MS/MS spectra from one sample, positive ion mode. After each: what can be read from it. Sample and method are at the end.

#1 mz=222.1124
abundant, 50-100%: 58.065 [C3H8N+ (loss of C9H8O3)]	119.049 [C8H7O+ (loss of C4H9NO2)]	222.112 [C12H16NO3+ (precursor)]
less abundant, 10-50%: 91.054 [C7H7+ (loss of C5H9NO3)]	107.049 [C7H7O+ (loss of C5H9NO2)]	118.041 [C8H6O+•]	135.044 [C8H7O2+ (loss of C4H9NO)]	163.039 [C9H7O3+ (loss of C3H9N)]	178.123 [C11H16NO+ (loss of CO2)]
low abundance, 0-10%: 59.073	60.081 [C3H10N+ (loss of C9H6O3)]	79.054 [C6H7+ (loss of C6H9NO3)]	142.989	194.152
Annotation: Composition C12H16NO3+; not identified further. RT 5.9 min.

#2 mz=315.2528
abundant, 50-100%: 121.101 [C9H13+ (loss of C9H22O4)]	139.112 [C9H15O+ (loss of C9H20O3)]	203.128 [C10H19O4+ (loss of C8H16)]
less abundant, 10-50%: 55.054 [C4H7+]	67.054 [C5H7+]	69.070 [C5H9+]	79.054 [C6H7+]	81.070 [C6H9+]	93.070 [C7H9+]	95.085 [C7H11+]	97.065 [C6H9O+]	97.101 [C7H13+]	149.096 [C10H13O+ (loss of C8H22O3)]	259.190 [C14H27O4+ (piece *OC(=O)CCCCCCCCC(=O)OCCCC)]
low abundance, 0-10%: 83.049 [C5H7O+]	107.085 [C8H11+]	131.086 [C10H11+ (loss of C8H24O4)]	185.117 [C10H17O3+ (loss of C8H18O)]
Annotation: Neutral formula C18H34O4 ([M+H]+); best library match Dibutyl sebacate, SMILES CCCCOC(=O)CCCCCCCCC(=O)OCCCC. Class: Fatty Acyls. RT 5.9 min.

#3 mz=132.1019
abundant, 50-100%: 86.096 [C5H12N+ (loss of CH2O2)]
less abundant, 10-50%: 88.004	97.009
low abundance, 0-10%: 69.070 [C5H9+ (loss of CH5NO2)]	71.885	71.942	74.919	78.999	79.106	89.002	98.007	115.964	117.959	132.102 [C6H14NO2+ (precursor)]
Annotation: Likely formula C6H13NO2 ([M+H]+, ion C6H14NO2+). Class: Carboxylic acids and derivatives. RT 5.9 min.
Structure candidates for C6H13NO2 [M+H]+, most likely first: 0.13 Leucine, CC(C)CC(N)C(=O)O; 0.06 Isoleucine, CCC(C)C(N)C(=O)O; 0.04 Norleucine, CCCCC(N)C(=O)O; 0.77 something else

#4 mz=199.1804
abundant, 50-100%: 74.096 [C4H12N+ (loss of C7H11NO)]
less abundant, 10-50%: 100.076 [C5H10NO+ (loss of C6H13N)]	199.180 [C11H23N2O+ (precursor)]
low abundance, 0-10%: 52.901	55.055 [C4H7+ (loss of C7H16N2O)]	67.054	72.044 [C3H6NO+ (loss of C8H17N)]	83.085 [C6H11+ (loss of C5H12N2O)]	152.173	158.154 [C9H20NO+ (loss of C2H3N)]	163.085
Annotation: Likely formula C11H22N2O ([M+H]+, ion C11H23N2O+). Class: Organic carbonic acids and derivatives. RT 5.9 min.
Structure candidates for C11H22N2O [M+H]+, most likely first: 0.20 3-cyclohexyl-1,1-diethylurea, CCN(CC)C(=O)NC1CCCCC1; 0.80 something else

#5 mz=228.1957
abundant, 50-100%: 95.085 [C7H11+ (loss of C6H15NO2)]
less abundant, 10-50%: 55.054 [C4H7+ (loss of C9H19NO2)]	57.070 [C4H9+ (loss of C9H17NO2)]	67.054 [C5H7+ (loss of C8H19NO2)]	69.070 [C5H9+ (loss of C8H17NO2)]	81.070 [C6H9+ (loss of C7H17NO2)]	83.085 [C6H11+ (loss of C7H15NO2)]	97.101 [C7H13+ (loss of C6H13NO2)]	109.101 [C8H13+ (loss of C5H13NO2)]	118.967	119.975	163.965	175.148 [C13H19+ (loss of 2 H2O + NH3)]	193.158 [C13H21O+ (loss of H2O + NH3)]	211.170 [C13H23O2+ (loss of NH3)]	228.195 [C13H26NO2+ (precursor)]
low abundance, 0-10%: 93.070 [C7H9+ (loss of C6H17NO2)]	133.102 [C10H13+ (loss of C3H13NO2)]
Annotation: Composition C13H26NO2+; not identified further. RT 5.9 min.

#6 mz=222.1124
abundant, 50-100%: 58.065 [C3H8N+ (loss of C9H8O3)]	119.049 [C8H7O+ (loss of C4H9NO2)]	222.112 [C12H16NO3+ (precursor)]
less abundant, 10-50%: 91.054 [C7H7+ (loss of C5H9NO3)]	107.049 [C7H7O+ (loss of C5H9NO2)]	118.041 [C8H6O+•]	135.044 [C8H7O2+ (loss of C4H9NO)]	163.039 [C9H7O3+ (loss of C3H9N)]	178.122 [C11H16NO+ (loss of CO2)]
low abundance, 0-10%: 59.073	60.081 [C3H10N+ (loss of C9H6O3)]	80.052	91.066	150.104
Annotation: Composition C12H16NO3+; not identified further. RT 5.9 min.

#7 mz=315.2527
abundant, 50-100%: 121.101 [C9H13+ (loss of C9H22O4)]	139.112 [C9H15O+ (loss of C9H20O3)]	203.128 [C10H19O4+ (loss of C8H16)]
less abundant, 10-50%: 55.054 [C4H7+]	67.054 [C5H7+]	69.070 [C5H9+]	79.054 [C6H7+]	81.070 [C6H9+]	93.070 [C7H9+]	95.085 [C7H11+]	97.064 [C6H9O+]	97.101 [C7H13+]	149.096 [C10H13O+ (loss of C8H22O3)]	259.190 [C14H27O4+ (piece *OC(=O)CCCCCCCCC(=O)OCCCC)]
low abundance, 0-10%: 57.070 [C4H9+ (piece *CCCC)]	91.064	107.085 [C8H11+]	111.117 [C8H15+]
Annotation: Putatively Dibutyl sebacate (C18H34O4, [M+H]+): CCCCOC(=O)CCCCCCCCC(=O)OCCCC. Compound class: Lipids and lipid-like molecules > Fatty Acyls. RT 5.9 min.

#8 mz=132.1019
abundant, 50-100%: 86.096 [C5H12N+ (loss of CH2O2)]
less abundant, 10-50%: 88.004	97.009
low abundance, 0-10%: 69.070	75.920	83.909	89.002	91.054	91.061	98.007	106.014	115.964	116.972	117.959	132.102 [C6H14NO2+ (precursor)]
Annotation: Likely formula C6H13NO2 ([M+H]+, ion C6H14NO2+). Class: Carboxylic acids and derivatives. RT 5.9 min.
Structure candidates for C6H13NO2 [M+H]+, most likely first: 0.13 Leucine, CC(C)CC(N)C(=O)O; 0.06 Isoleucine, CCC(C)C(N)C(=O)O; 0.04 Norleucine, CCCCC(N)C(=O)O; 0.77 something else

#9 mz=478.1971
abundant, 50-100%: 297.123 [C17H17N2O3+ (loss of C9H11NO3)]	478.197 [C26H28N3O6+ (precursor)]
less abundant, 10-50%: 269.129 [C16H17N2O2+]	271.108 [C15H15N2O3+]	450.201 [C25H28N3O5+ (loss of CO)]	460.186 [C26H26N3O5+ (loss of H2O)]
low abundance, 0-10%: 120.081 [C8H10N+]	197.107 [C13H13N2+]	209.107 [C14H13N2+]	210.115	225.102 [C14H13N2O+]	237.102 [C15H13N2O+]	238.110 [C15H14N2O+•]	302.129 [C19H16N3O+ (loss of C7H12O5)]	316.145 [C20H18N3O+ (loss of C6H10O5)]	330.161	342.160 [C22H20N3O+ (loss of C4H8O5)]	390.182
Annotation: Composition C26H28N3O6+; not identified further. Class: Tetrapyrroles and derivatives. RT 6.0 min.

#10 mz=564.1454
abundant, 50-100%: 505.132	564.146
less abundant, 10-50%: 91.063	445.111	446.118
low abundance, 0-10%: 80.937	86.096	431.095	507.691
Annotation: Unknown. RT 6.0 min.

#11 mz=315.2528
abundant, 50-100%: 121.101 [C9H13+ (loss of C9H22O4)]	139.112 [C9H15O+ (loss of C9H20O3)]	203.128 [C10H19O4+ (loss of C8H16)]
less abundant, 10-50%: 55.054 [C4H7+]	67.054 [C5H7+]	69.070 [C5H9+]	79.054 [C6H7+]	81.070 [C6H9+]	83.049 [C5H7O+]	93.070 [C7H9+]	95.085 [C7H11+]	97.065 [C6H9O+]	97.101 [C7H13+]	259.190 [C14H27O4+ (piece *OC(=O)CCCCCCCCC(=O)OCCCC)]
low abundance, 0-10%: 57.070 [C4H9+ (piece *CCCC)]	149.096 [C10H13O+ (loss of C8H22O3)]	157.123 [C9H17O2+ (piece *CCCCC(=O)OCCCC)]	185.116 [C10H17O3+ (loss of C8H18O)]
Annotation: Level 2: Dibutyl sebacate | C18H34O4 | [M+H]+ | CCCCOC(=O)CCCCCCCCC(=O)OCCCC. (Fatty Acyls). RT 6.0 min.

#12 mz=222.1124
abundant, 50-100%: 58.065 [C3H8N+ (loss of C9H8O3)]	119.049 [C8H7O+ (loss of C4H9NO2)]	222.112 [C12H16NO3+ (precursor)]
less abundant, 10-50%: 91.054 [C7H7+ (loss of C5H9NO3)]	107.049 [C7H7O+ (loss of C5H9NO2)]	118.041 [C8H6O+•]	135.044 [C8H7O2+ (loss of C4H9NO)]	163.040 [C9H7O3+ (loss of C3H9N)]	178.123 [C11H16NO+ (loss of CO2)]
low abundance, 0-10%: 59.073	60.081 [C3H10N+ (loss of C9H6O3)]	68.075	149.059 [C9H9O2+ (loss of C3H7NO)]	211.993
Annotation: Composition C12H16NO3+; not identified further. RT 6.0 min.

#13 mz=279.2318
abundant, 50-100%: 67.054 [C5H7+]	81.070 [C6H9+ (loss of C12H22O2)]	95.086 [C7H11+ (loss of C11H20O2)]
less abundant, 10-50%: 55.054 [C4H7+]	69.070 [C5H9+]	79.054 [C6H7+]	83.085 [C6H11+ (loss of C12H20O2)]	91.054 [C7H7+ (loss of C11H24O2)]	93.070 [C7H9+ (loss of C11H22O2)]	107.085 [C8H11+ (loss of C10H20O2)]	109.101 [C8H13+ (loss of C10H18O2)]	121.101 [C9H13+ (loss of C9H18O2)]	135.117 [C10H15+ (loss of C8H16O2)]	137.133 [C10H17+ (loss of C8H14O2)]	149.023	219.057	261.221 [C18H29O+ (loss of H2O)]	279.232 [C18H31O2+ (precursor)]
Annotation: Composition C18H31O2+; not identified further. Class: Fatty Acyls. RT 6.0 min.

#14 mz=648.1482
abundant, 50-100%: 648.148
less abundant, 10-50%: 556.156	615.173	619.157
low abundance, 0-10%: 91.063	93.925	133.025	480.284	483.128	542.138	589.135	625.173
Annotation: Not annotated. RT 6.0 min.

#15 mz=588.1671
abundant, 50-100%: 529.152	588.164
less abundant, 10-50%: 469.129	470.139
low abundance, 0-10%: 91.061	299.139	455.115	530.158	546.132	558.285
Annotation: No confident match or formula. RT 6.0 min.

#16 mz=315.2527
abundant, 50-100%: 121.101 [C9H13+ (loss of C9H22O4)]	139.112 [C9H15O+ (loss of C9H20O3)]	203.128 [C10H19O4+ (loss of C8H16)]
less abundant, 10-50%: 55.054 [C4H7+]	67.054 [C5H7+]	69.070 [C5H9+]	79.054 [C6H7+]	81.070 [C6H9+]	83.049 [C5H7O+]	93.070 [C7H9+]	95.085 [C7H11+]	97.065 [C6H9O+]	97.101 [C7H13+]	259.190 [C14H27O4+ (piece *OC(=O)CCCCCCCCC(=O)OCCCC)]
low abundance, 0-10%: 91.063	131.086 [C10H11+ (loss of C8H24O4)]	149.096 [C10H13O+ (loss of C8H22O3)]	157.122 [C9H17O2+ (piece *CCCCC(=O)OCCCC)]
Annotation: Level 2: Dibutyl sebacate | C18H34O4 | [M+H]+ | O=C(CCCCCCCCC(=O)OCCCC)OCCCC. Class: Lipids and lipid-like molecules > Fatty Acyls. RT 6.0 min.

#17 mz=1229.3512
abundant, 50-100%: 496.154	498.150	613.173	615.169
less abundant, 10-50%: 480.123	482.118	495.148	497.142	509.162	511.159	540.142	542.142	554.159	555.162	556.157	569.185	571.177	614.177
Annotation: Not annotated. RT 6.1 min.

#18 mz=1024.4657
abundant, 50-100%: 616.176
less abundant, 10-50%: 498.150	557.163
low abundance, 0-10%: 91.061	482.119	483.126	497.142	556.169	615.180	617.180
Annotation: Unassigned. RT 6.1 min.

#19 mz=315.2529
abundant, 50-100%: 121.101 [C9H13+ (loss of C9H22O4)]	139.112 [C9H15O+ (loss of C9H20O3)]	203.128 [C10H19O4+ (loss of C8H16)]
less abundant, 10-50%: 55.054 [C4H7+]	67.054 [C5H7+]	69.070 [C5H9+]	79.054 [C6H7+]	81.070 [C6H9+]	93.070 [C7H9+]	95.085 [C7H11+]	97.065 [C6H9O+]	97.101 [C7H13+]	107.085 [C8H11+]	149.096 [C10H13O+ (loss of C8H22O3)]	259.190 [C14H27O4+ (piece *OC(=O)CCCCCCCCC(=O)OCCCC)]
low abundance, 0-10%: 91.065	111.117 [C8H15+]	157.122 [C9H17O2+ (piece *CCCCC(=O)OCCCC)]
Annotation: Neutral formula C18H34O4 ([M+H]+); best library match Dibutyl sebacate, SMILES CCCCOC(=O)CCCCCCCCC(=O)OCCCC. Class: Fatty Acyls. RT 6.1 min.

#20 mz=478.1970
abundant, 50-100%: 478.197 [C26H28N3O6+ (precursor)]
less abundant, 10-50%: 297.123 [C17H17N2O3+ (loss of C9H11NO3)]	450.202 [C25H28N3O5+ (loss of CO)]	460.185 [C26H26N3O5+ (loss of H2O)]
low abundance, 0-10%: 91.065	197.107 [C13H13N2+]	209.107 [C14H13N2+]	210.115 [C14H14N2+•]	225.100 [C11H15NO4+•]	237.102 [C15H13N2O+]	238.109 [C15H14N2O+•]	269.129 [C16H17N2O2+]	271.108 [C15H15N2O3+]	302.129 [C19H16N3O+ (loss of C7H12O5)]	304.118 [C16H18NO5+ (loss of C10H10N2O)]	343.128 [C18H19N2O5+ (loss of C8H9NO)]	390.181 [C23H24N3O3+ (loss of C3H4O3)]	432.189
Annotation: Composition C26H28N3O6+; not identified further. Class: Tetrapyrroles and derivatives. RT 6.1 min.

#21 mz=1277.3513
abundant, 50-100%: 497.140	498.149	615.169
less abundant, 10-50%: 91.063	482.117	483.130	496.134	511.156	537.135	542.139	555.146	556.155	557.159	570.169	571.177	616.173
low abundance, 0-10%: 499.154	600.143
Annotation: Unassigned. RT 6.1 min.

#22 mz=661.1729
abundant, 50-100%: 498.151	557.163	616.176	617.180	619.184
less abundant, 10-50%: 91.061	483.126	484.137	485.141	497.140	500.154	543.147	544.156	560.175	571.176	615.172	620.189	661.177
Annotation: Unknown. RT 6.1 min.

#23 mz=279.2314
abundant, 50-100%: 67.054 [C5H7+]	81.070 [C6H9+ (loss of C12H22O2)]	95.085 [C7H11+ (loss of C11H20O2)]	279.232 [C18H31O2+ (precursor)]
less abundant, 10-50%: 55.054 [C4H7+]	69.070 [C5H9+]	79.054 [C6H7+]	83.085 [C6H11+ (loss of C12H20O2)]	91.054 [C7H7+ (loss of C11H24O2)]	93.070 [C7H9+ (loss of C11H22O2)]	107.085 [C8H11+ (loss of C10H20O2)]	109.101 [C8H13+ (loss of C10H18O2)]	121.101 [C9H13+ (loss of C9H18O2)]	123.117 [C9H15+ (loss of C9H16O2)]	135.117 [C10H15+ (loss of C8H16O2)]	149.023	243.210 [C18H27+ (loss of 2 H2O)]	261.221 [C18H29O+ (loss of H2O)]
Annotation: Composition C18H31O2+; not identified further. Class: Fatty Acyls. RT 6.2 min.

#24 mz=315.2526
abundant, 50-100%: 121.101 [C9H13+ (loss of C9H22O4)]	139.112 [C9H15O+ (loss of C9H20O3)]	203.128 [C10H19O4+ (loss of C8H16)]
less abundant, 10-50%: 55.054 [C4H7+]	67.054 [C5H7+]	69.070 [C5H9+]	79.054 [C6H7+]	81.070 [C6H9+]	93.070 [C7H9+]	95.086 [C7H11+]	97.065 [C6H9O+]	97.101 [C7H13+]	149.096 [C10H13O+ (loss of C8H22O3)]	259.190 [C14H27O4+ (piece *OC(=O)CCCCCCCCC(=O)OCCCC)]
low abundance, 0-10%: 57.070 [C4H9+ (piece *CCCC)]	107.085 [C8H11+]	111.117 [C8H15+]	157.123 [C9H17O2+ (piece *CCCCC(=O)OCCCC)]
Annotation: Putatively Dibutyl sebacate (C18H34O4, [M+H]+): CCCCOC(=O)CCCCCCCCC(=O)OCCCC. (Lipids and lipid-like molecules > Fatty Acyls). RT 6.2 min.

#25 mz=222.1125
abundant, 50-100%: 58.065 [C3H8N+ (loss of C9H8O3)]	119.049 [C8H7O+ (loss of C4H9NO2)]	222.112 [C12H16NO3+ (precursor)]
less abundant, 10-50%: 59.073	91.054 [C7H7+ (loss of C5H9NO3)]	107.049 [C7H7O+ (loss of C5H9NO2)]	118.041 [C8H6O+•]	135.044 [C8H7O2+ (loss of C4H9NO)]	163.039 [C9H7O3+ (loss of C3H9N)]	178.122 [C11H16NO+ (loss of CO2)]
low abundance, 0-10%: 51.072	60.081 [C3H10N+ (loss of C9H6O3)]	90.046	91.063	113.054	144.972	173.002
Annotation: Composition C12H16NO3+; not identified further. RT 6.2 min.

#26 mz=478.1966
abundant, 50-100%: 478.197 [C26H28N3O6+ (precursor)]
less abundant, 10-50%: 297.124 [C17H17N2O3+ (loss of C9H11NO3)]	450.202 [C25H28N3O5+ (loss of CO)]	460.186 [C26H26N3O5+ (loss of H2O)]
low abundance, 0-10%: 91.062	209.107 [C14H13N2+]	225.102 [C14H13N2O+]	237.102 [C15H13N2O+]	251.118 [C16H15N2O+]	269.129 [C16H17N2O2+]	271.108 [C15H15N2O3+]	283.107 [C16H15N2O3+ (loss of C10H13NO3)]	302.129 [C19H16N3O+ (loss of C7H12O5)]	304.118 [C16H18NO5+ (loss of C10H10N2O)]	316.146 [C22H20O2+•]	318.159	343.129 [C18H19N2O5+ (loss of C8H9NO)]	390.182 [C23H24N3O3+ (loss of C3H4O3)]
Annotation: Composition C26H28N3O6+; not identified further. Class: Tetrapyrroles and derivatives. RT 6.2 min.

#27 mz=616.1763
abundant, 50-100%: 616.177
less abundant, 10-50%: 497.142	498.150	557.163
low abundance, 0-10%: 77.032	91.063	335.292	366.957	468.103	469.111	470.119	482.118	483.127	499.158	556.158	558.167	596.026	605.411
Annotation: No confident match or formula. RT 6.2 min.

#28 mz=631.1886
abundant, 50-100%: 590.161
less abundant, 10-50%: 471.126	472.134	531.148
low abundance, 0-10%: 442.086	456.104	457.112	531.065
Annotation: No confident match or formula. RT 6.2 min.

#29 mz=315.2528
abundant, 50-100%: 121.101 [C9H13+ (loss of C9H22O4)]	139.112 [C9H15O+ (loss of C9H20O3)]	203.128 [C10H19O4+ (loss of C8H16)]
less abundant, 10-50%: 55.054 [C4H7+]	67.054 [C5H7+]	69.070 [C5H9+]	79.054 [C6H7+]	81.070 [C6H9+]	93.070 [C7H9+]	95.085 [C7H11+]	97.065 [C6H9O+]	97.101 [C7H13+]	259.190 [C14H27O4+ (piece *OC(=O)CCCCCCCCC(=O)OCCCC)]
low abundance, 0-10%: 57.070 [C4H9+ (piece *CCCC)]	107.086 [C8H11+]	111.117 [C8H15+]	149.096 [C10H13O+ (loss of C8H22O3)]	157.123 [C9H17O2+ (piece *CCCCC(=O)OCCCC)]
Annotation: Putatively Dibutyl sebacate (C18H34O4, [M+H]+): CCCCOC(=O)CCCCCCCCC(=O)OCCCC. (Lipids and lipid-like molecules / Fatty Acyls). RT 6.2 min.

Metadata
Organism: Mus musculus
Instrument: Q Exactive
Genotype: heterozygous Baat knockout
Material: feces
Extract: 70% methanol
Study: BAAT knockout mouse metabolome
Repository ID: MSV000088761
